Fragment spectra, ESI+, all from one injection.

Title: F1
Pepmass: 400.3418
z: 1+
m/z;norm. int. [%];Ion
60.081;11;C3H10N+
85.028;100;C4H5O2+
341.268;7;C20H37O4+ loss of C3H9N
400.342;41;C23H46NO4+ (precursor)
Assignment: Ion formula C23H46NO4+; adduct and structure open. Class: Fatty Acyls. It comes off at 389 s.

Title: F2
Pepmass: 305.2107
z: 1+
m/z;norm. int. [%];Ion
67.055;5;C5H7+
81.070;17;C6H9+
93.070;6;C7H9+
95.085;11;C7H11+
107.085;6;C8H11+
109.065;8;C7H9O+
109.101;6;C8H13+
111.044;13;C6H7O2+
121.101;6;C9H13+
137.060;100;C8H9O2+
147.117;5;C11H15+
161.096;5;C11H13O+
175.112;5;C12H15O+
305.210;6;C19H29O3+ (precursor)
Assignment: Ion formula C19H29O3+; adduct and structure open. It comes off at 389 s.

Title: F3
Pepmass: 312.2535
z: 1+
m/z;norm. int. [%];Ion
60.045;37;C2H6NO+
67.055;7;C5H7+
69.070;16;C5H9+
81.070;13;C6H9+
83.086;12;C6H11+
95.086;11;C7H11+
97.101;11;C7H13+
109.101;9;C8H13+
114.128;12;C7H16N+
217.195;8;C16H25+ loss of C2H9NO3
235.206;10;C16H27O+ loss of C2H7NO2
252.232;12;C16H30NO+ loss of C2H4O2
270.243;25;C16H32NO2+ loss of C2H2O
312.254;100;C18H34NO3+ (precursor)
Assignment: Ion formula C18H34NO3+; adduct and structure open. It comes off at 390 s.

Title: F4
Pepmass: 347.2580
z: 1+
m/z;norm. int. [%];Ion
67.055;13;C5H7+
69.070;15;C5H9+
81.070;19;C6H9+
93.070;14;C7H9+
95.086;14;C7H11+
107.086;11;C8H11+
119.085;10;C9H11+
131.086;12;C10H11+
133.101;11;C10H13+
135.080;25;C9H11O+
149.096;11;C10H13O+
177.127;27;C12H17O+
329.247;22;C22H33O2+ loss of H2O
347.258;100;C22H35O3+ (precursor)
Assignment: Ion formula C22H35O3+; adduct and structure open. It comes off at 391 s.

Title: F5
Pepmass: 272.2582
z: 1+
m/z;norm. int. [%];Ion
57.070;9;C4H9+
62.060;100;C2H8NO+
71.086;7;C5H11+
95.085;5;C7H11+
255.232;14;
272.258;10;C16H34NO2+ (precursor)
Assignment: Level 2: Myristoyl Ethanolamide | C16H33NO2 | [M+H]+ | CCCCCCCCCCCCCC(=O)NCCO The spectrum does not place double bonds or branches. It comes off at 391 s.

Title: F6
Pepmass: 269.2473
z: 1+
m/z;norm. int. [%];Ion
57.070;22;C4H9+
67.055;7;C5H7+
69.070;9;C5H9+
71.086;16;C5H11+
81.070;15;C6H9+
83.049;8;C5H7O+
83.086;12;C6H11+
85.101;8;C6H13+
95.085;15;C7H11+
97.101;12;C7H13+
101.060;8;C5H9O2+
109.101;10;C8H13+
123.117;7;C9H15+
269.248;100;C17H33O2+ (precursor)
Assignment: Ion formula C17H33O2+; adduct and structure open. It comes off at 391 s.

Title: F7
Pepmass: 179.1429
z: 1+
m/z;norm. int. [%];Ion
67.055;45;C5H7+
79.054;36;C6H7+
81.070;70;C6H9+ loss of C6H10O
83.049;19;C5H7O+ loss of C7H12
91.054;47;C7H7+ loss of C5H12O
93.070;31;C7H9+ loss of C5H10O
95.086;60;C7H11+ loss of C5H8O
97.065;23;C6H9O+ loss of C6H10
105.070;48;C8H9+ loss of C4H10O
109.065;21;C7H9O+ loss of C5H10
119.086;72;C9H11+ loss of C3H8O
133.101;38;C10H13+ loss of C2H6O
161.132;31;C12H17+ loss of H2O
179.143;100;C12H19O+ (precursor)
Assignment: Ion formula C12H19O+; adduct and structure open. It comes off at 393 s.

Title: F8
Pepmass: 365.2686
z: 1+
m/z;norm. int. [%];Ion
57.070;1;C4H9+
305.247;2;C20H33O2+ loss of C2H4O2
319.263;2;C21H35O2+ loss of CH2O2
347.258;30;C22H35O3+ loss of H2O
365.268;100;C22H37O4+ (precursor)
Assignment: Likely formula C22H36O4 ([M+H]+, ion C22H37O4+). It comes off at 394 s.

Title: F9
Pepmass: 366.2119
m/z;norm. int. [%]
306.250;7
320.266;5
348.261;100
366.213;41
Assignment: No confident match or formula. It comes off at 394 s.

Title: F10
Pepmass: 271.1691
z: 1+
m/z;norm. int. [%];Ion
91.054;17;C7H7+
117.070;25;C9H9+
119.085;14;C9H11+
129.070;28;C10H9+
131.085;21;C10H11+
143.085;34;C11H11+
157.101;37;C12H13+
169.101;19;C13H13+
171.117;24;C13H15+
183.117;15;C14H15+ loss of C4H8O2
211.148;34;C16H19+ loss of C2H4O2
235.148;21;C18H19+ loss of 2 H2O
253.158;22;C18H21O+ loss of H2O
271.169;100;C18H23O2+ (precursor)
Assignment: Ion formula C18H23O2+; adduct and structure open. It comes off at 395 s.

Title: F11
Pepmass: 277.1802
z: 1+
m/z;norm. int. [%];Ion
67.055;20;C5H7+
69.070;15;C5H9+
79.054;16;C6H7+
81.070;33;C6H9+
93.070;28;C7H9+
95.049;14;C6H7O+
95.085;17;C7H11+
107.085;20;C8H11+
121.101;14;C9H13+
133.101;15;C10H13+
135.117;14;C10H15+
137.060;100;C8H9O2+
147.117;14;C11H15+
151.112;16;C10H15O+
Assignment: Ion formula C17H25O3+; adduct and structure open. It comes off at 397 s.

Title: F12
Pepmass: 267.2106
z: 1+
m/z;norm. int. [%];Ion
67.055;7;C5H7+
81.070;6;C6H9+
95.085;7;C7H11+
129.070;9;C10H9+
141.070;21;C11H9+
143.085;6;C11H11+
155.086;8;C12H11+
169.101;16;C13H13+ loss of C7H14
183.117;36;C14H15+ loss of C6H12
185.132;7;C14H17+ loss of C6H10
197.132;14;C15H17+ loss of C5H10
211.148;9;C16H19+ loss of C4H8
225.164;10;C17H21+ loss of C3H6
267.211;100;C20H27+ (precursor)
Assignment: Ion formula C20H27+; adduct and structure open. It comes off at 401 s.

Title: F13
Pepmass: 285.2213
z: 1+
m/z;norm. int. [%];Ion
117.070;11;C9H9+
129.070;11;C10H9+
131.085;18;C10H11+
145.101;15;C11H13+
157.101;11;C12H13+
159.117;12;C12H15+
169.101;10;C13H13+
171.117;11;C13H15+
173.133;11;C13H17+
183.117;14;C14H15+
197.132;11;C15H17+ loss of C5H12O
201.164;15;C15H21+ loss of C5H8O
267.211;33;C20H27+ loss of H2O
285.221;100;C20H29O+ (precursor)
Assignment: Ion formula C20H29O+; adduct and structure open. Class: Fatty Acyls. It comes off at 401 s.

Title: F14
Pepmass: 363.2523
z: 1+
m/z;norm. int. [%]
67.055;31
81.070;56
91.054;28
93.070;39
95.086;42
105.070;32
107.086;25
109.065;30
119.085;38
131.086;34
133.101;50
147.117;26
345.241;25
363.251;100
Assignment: No annotation. It comes off at 402 s.

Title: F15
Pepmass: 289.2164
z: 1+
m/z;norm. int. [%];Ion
91.054;29;C7H7+
95.085;28;C7H11+
105.070;30;C8H9+
119.085;41;C9H11+
131.086;28;C10H11+
133.101;35;C10H13+
145.101;29;C11H13+
147.117;24;C11H15+
159.117;39;C12H15+
183.117;26;
201.164;44;C15H21+ loss of C4H8O2
225.164;32;C17H21+ loss of C2H8O2
243.174;54;C17H23O+ loss of C2H6O
289.218;100;C19H29O2+ (precursor)
Assignment: Ion formula C19H29O2+; adduct and structure open. It comes off at 402 s.

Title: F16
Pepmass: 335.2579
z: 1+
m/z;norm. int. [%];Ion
71.086;12;C5H11+
81.070;11;C6H9+
93.070;7;C7H9+
95.086;9;C7H11+
99.080;7;C6H11O+
107.086;7;C8H11+
109.065;11;C7H9O+
119.085;6;C9H11+
121.101;6;C9H13+
165.127;100;C11H17O+
179.143;9;C12H19O+
243.211;8;C18H27+ loss of C3H8O3
317.247;15;C21H33O2+ loss of H2O
335.258;59;C21H35O3+ (precursor)
Assignment: Ion formula C21H35O3+; adduct and structure open. It comes off at 403 s.

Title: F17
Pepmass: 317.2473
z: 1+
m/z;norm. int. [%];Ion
69.070;25;C5H9+
81.070;23;C6H9+
93.070;23;C7H9+
105.070;39;C8H9+
107.085;20;C8H11+
119.085;43;C9H11+
121.065;19;C8H9O+
133.101;25;C10H13+
147.117;20;C11H15+
161.132;24;C12H17+
163.112;18;C11H15O+
175.148;17;C13H19+
177.127;27;C12H17O+
317.247;100;C21H33O2+ (precursor)
Assignment: Ion formula C21H33O2+; adduct and structure open. It comes off at 404 s.

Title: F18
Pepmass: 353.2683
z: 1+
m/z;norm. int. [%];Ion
69.070;19;C5H9+
71.086;35;C5H11+
81.070;28;C6H9+
95.086;26;C7H11+
99.080;28;C6H11O+
109.065;21;C7H9O+
109.101;16;C8H13+
119.085;18;C9H11+
165.127;87;C11H17O+
209.190;23;C14H25O+
289.252;33;C20H33O+ loss of CH2O2 + H2O
317.247;86;C21H33O2+ loss of 2 H2O
335.258;100;C21H35O3+ loss of H2O
353.264;34;C21H37O4+ (precursor)
Assignment: Likely formula C21H36O4 ([M+H]+, ion C21H37O4+). It comes off at 404 s.

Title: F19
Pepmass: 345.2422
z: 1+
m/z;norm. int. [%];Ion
62.060;85;
67.055;44;C5H7+
79.054;40;C6H7+
81.070;69;C6H9+
91.054;46;C7H7+
93.070;49;C7H9+
95.085;41;C7H11+
105.070;100;C8H9+
107.085;37;C8H11+
119.085;39;C9H11+
131.086;43;C10H11+
145.101;37;C11H13+
300.204;40;
328.234;46;
Assignment: Ion formula C22H33O3+; adduct and structure open. It comes off at 407 s.

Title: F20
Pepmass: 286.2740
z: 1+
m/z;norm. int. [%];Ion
57.070;7;C4H9+
62.060;100;C2H8NO+
71.086;6;C5H11+
95.085;5;C7H11+
269.247;14;C17H33O2+ loss of NH3
286.274;14;C17H36NO2+ (precursor)
Assignment: Neutral formula C17H35NO2 ([M+H]+); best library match Pentadecanoyl Ethanolamide, SMILES CCCCCCCCCCCCCCC(=O)NCCO. Branching and double-bond position are not determined by this spectrum. Belongs to Organonitrogen compounds. It comes off at 410 s.

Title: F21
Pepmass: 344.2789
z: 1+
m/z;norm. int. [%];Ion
67.055;14;C5H7+
69.070;15;C5H9+
76.040;100;C2H6NO2+
79.054;12;C6H7+
81.070;26;C6H9+
83.086;12;C6H11+
91.054;11;C7H7+
93.070;16;C7H9+
95.085;18;C7H11+
97.101;11;C7H13+
107.086;11;C8H11+
121.101;16;C9H13+
135.117;15;C10H15+
326.268;18;C19H36NO3+ loss of H2O
Assignment: Ion formula C19H38NO4+; adduct and structure open. Class: Carboxylic acids and derivatives. It comes off at 410 s.

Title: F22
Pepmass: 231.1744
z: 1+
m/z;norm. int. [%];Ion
81.070;9;C6H9+
117.070;11;C9H9+
119.086;12;C9H11+
121.101;12;C9H13+
133.101;15;C10H13+ loss of C6H10O
143.086;16;C11H11+ loss of C5H12O
147.117;16;C11H15+ loss of C5H8O
157.101;15;C12H13+ loss of C4H10O
161.096;37;C11H13O+ loss of C5H10
161.132;10;C12H17+ loss of C4H6O
171.117;14;C13H15+ loss of C3H8O
175.112;24;C12H15O+ loss of C4H8
213.164;20;C16H21+ loss of H2O
231.174;100;C16H23O+ (precursor)
Assignment: Ion formula C16H23O+; adduct and structure open. It comes off at 412 s.

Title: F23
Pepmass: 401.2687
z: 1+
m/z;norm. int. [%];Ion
81.070;28;C6H9+
83.086;51;C6H11+
95.085;47;C7H11+
109.101;22;C8H13+
111.080;97;C7H11O+
121.101;38;C9H13+
123.080;67;C8H11O+
139.112;25;C9H15O+
167.070;24;C9H11O3+
169.086;42;C9H13O3+
181.159;62;C12H21O+
187.112;22;C13H15O+
207.102;35;C12H15O3+
401.270;100;C25H37O4+ (precursor)
Assignment: Likely formula C25H36O4 ([M+H]+, ion C25H37O4+). It comes off at 412 s.
Ranked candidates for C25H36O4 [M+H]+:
0.17 CC(=CC(C)CC(C)C(=O)C(C)=CC(C)C)C=C(C)c1oc(=O)c(C)c(O)c1C (in silico)
0.06 CC=C(C)C(O)C(C)C=C(C)C=CCC(C)=CCc1oc(=O)c(CC)c(O)c1C
0.77 other

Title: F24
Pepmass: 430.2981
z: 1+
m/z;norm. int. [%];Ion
56.050;33;C3H6N+
74.024;51;C2H4NO2+
75.027;30;C3H7S+
102.055;9;C4H8NO2+
149.027;20;C5H9O3S+
166.053;100;C5H12NO3S+
320.295;14;C21H38NO+
366.300;87;C22H40NO3+ loss of CH4OS
Assignment: Likely formula C23H43NO4S ([M+H]+, ion C23H44NO4S+). Class: Carboxylic acids and derivatives. It comes off at 414 s.

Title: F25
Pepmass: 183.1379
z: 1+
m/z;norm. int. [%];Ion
55.055;12;C4H7+
57.070;17;C4H9+
67.055;10;C5H7+
68.997;11;C3HO2+
69.070;9;C5H9+
71.013;64;C3H3O2+
81.034;5;C5H5O+
81.070;16;C6H9+
95.086;13;C7H11+ loss of C4H8O2
99.044;14;C5H7O2+ loss of C6H12
113.060;26;C6H9O2+ loss of C5H10
127.075;10;C7H11O2+ loss of C4H8
141.070;9;
183.138;100;C11H19O2+ (precursor)
Assignment: Ion formula C11H19O2+; adduct and structure open. It comes off at 414 s.

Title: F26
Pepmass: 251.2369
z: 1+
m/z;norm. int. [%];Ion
57.034;29;C3H5O+
57.070;27;C4H9+
67.055;44;C5H7+
69.070;44;C5H9+
71.086;23;C5H11+
81.070;66;C6H9+
83.086;29;C6H11+
95.086;100;C7H11+
109.101;50;C8H13+
121.101;26;C9H13+
135.117;22;C10H15+
153.127;27;C10H17O+ loss of C7H14
169.159;84;C11H21O+ loss of C6H10
251.237;91;C17H31O+ (precursor)
Assignment: Likely formula C17H30O ([M+H]+, ion C17H31O+). Class: Organooxygen compounds. It comes off at 415 s.
Ranked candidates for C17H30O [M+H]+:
0.11 CCCCCCCCC(=O)C=CC1CCCCC1 (in silico)
0.89 other

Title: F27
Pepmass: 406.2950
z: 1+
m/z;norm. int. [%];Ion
56.050;10;C3H6N+
74.060;35;C3H8NO+
81.070;11;C6H9+
91.054;9;C7H7+
95.085;9;C7H11+
102.055;37;C4H8NO2+
105.070;10;C8H9+
119.085;15;C9H11+
120.065;100;C4H10NO3+
133.101;13;C10H13+
203.179;19;C15H23+
269.226;15;C20H29+
287.237;28;C20H31O+
406.295;15;C24H40NO4+ (precursor)
Assignment: Likely formula C24H39NO4 ([M+H]+, ion C24H40NO4+). Class: Carboxylic acids and derivatives. It comes off at 416 s.

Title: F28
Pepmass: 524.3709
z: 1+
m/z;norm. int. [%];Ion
60.081;5;C3H10N+
86.096;20;C5H12N+
104.107;89;C5H14NO+
125.000;7;C2H6O4P+
184.073;100;C5H15NO4P+
506.361;7;C26H53NO6P+ loss of H2O
524.371;11;C26H55NO7P+ (precursor)
Assignment: Lipid: LPC 18:0 (C26H54NO7P, [M+H]+). Branching and the place of the chain on the backbone are not determined. It comes off at 417 s.

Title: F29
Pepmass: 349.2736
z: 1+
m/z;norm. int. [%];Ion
67.055;4;C5H7+
69.070;4;C5H9+
81.070;8;C6H9+
93.070;5;C7H9+
95.086;7;C7H11+
107.085;6;C8H11+
109.065;5;C7H9O+
121.101;5;C9H13+
123.080;23;C8H11O+
133.101;5;C10H13+
179.143;77;C12H19O+
293.211;13;C18H29O3+ loss of C4H8
331.263;7;C22H35O2+ loss of H2O
349.273;100;C22H37O3+ (precursor)
Assignment: Ion formula C22H37O3+; adduct and structure open. It comes off at 417 s.

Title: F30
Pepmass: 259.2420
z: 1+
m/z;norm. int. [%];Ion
81.070;28;C6H9+
95.086;26;C7H11+
105.070;18;C8H9+
107.086;12;C8H11+
109.101;15;C8H13+
119.085;13;C9H11+
133.101;23;C10H13+
147.117;16;C11H15+
161.132;15;C12H17+ loss of C7H14
175.148;16;C13H19+ loss of C6H12
189.164;11;C14H21+ loss of C5H10
203.179;26;C15H23+ loss of C4H8
217.195;8;C16H25+ loss of C3H6
259.242;100;C19H31+ (precursor)
Assignment: Ion formula C19H31+; adduct and structure open. It comes off at 417 s.

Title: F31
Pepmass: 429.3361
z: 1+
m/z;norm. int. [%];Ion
69.070;25;C5H9+
71.050;20;C4H7O+
81.070;32;C6H9+
93.070;18;C7H9+
95.085;36;C7H11+
97.065;100;C6H9O+
107.085;16;C8H11+
109.065;89;C7H9O+
109.101;17;C8H13+
121.101;21;C9H13+
123.117;29;C9H15+
166.053;29;
366.301;37;
429.335;66;C28H45O3+ (precursor)
Assignment: Likely formula C28H44O3 ([M+H]+, ion C28H45O3+). Class: Steroids and steroid derivatives. It comes off at 419 s.

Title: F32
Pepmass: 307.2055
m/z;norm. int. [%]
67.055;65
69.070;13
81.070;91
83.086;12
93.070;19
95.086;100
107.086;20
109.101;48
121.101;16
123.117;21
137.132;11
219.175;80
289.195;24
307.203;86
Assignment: No annotation. It comes off at 420 s.

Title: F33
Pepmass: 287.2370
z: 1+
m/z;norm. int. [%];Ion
91.054;12;C7H7+
105.070;15;C8H9+
119.086;21;C9H11+
131.086;15;C10H11+
133.101;21;C10H13+
145.101;14;C11H13+
147.117;11;C11H15+
157.101;12;C12H13+
171.117;21;C13H15+
185.132;14;C14H17+
199.148;14;C15H19+ loss of C5H12O
203.180;47;C15H23+ loss of C5H8O
269.226;34;C20H29+ loss of H2O
287.236;100;C20H31O+ (precursor)
Assignment: Ion formula C20H31O+; adduct and structure open. It comes off at 422 s.

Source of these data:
Source given for the study: environmental samples
Acquired on: Q Exactive
Preparation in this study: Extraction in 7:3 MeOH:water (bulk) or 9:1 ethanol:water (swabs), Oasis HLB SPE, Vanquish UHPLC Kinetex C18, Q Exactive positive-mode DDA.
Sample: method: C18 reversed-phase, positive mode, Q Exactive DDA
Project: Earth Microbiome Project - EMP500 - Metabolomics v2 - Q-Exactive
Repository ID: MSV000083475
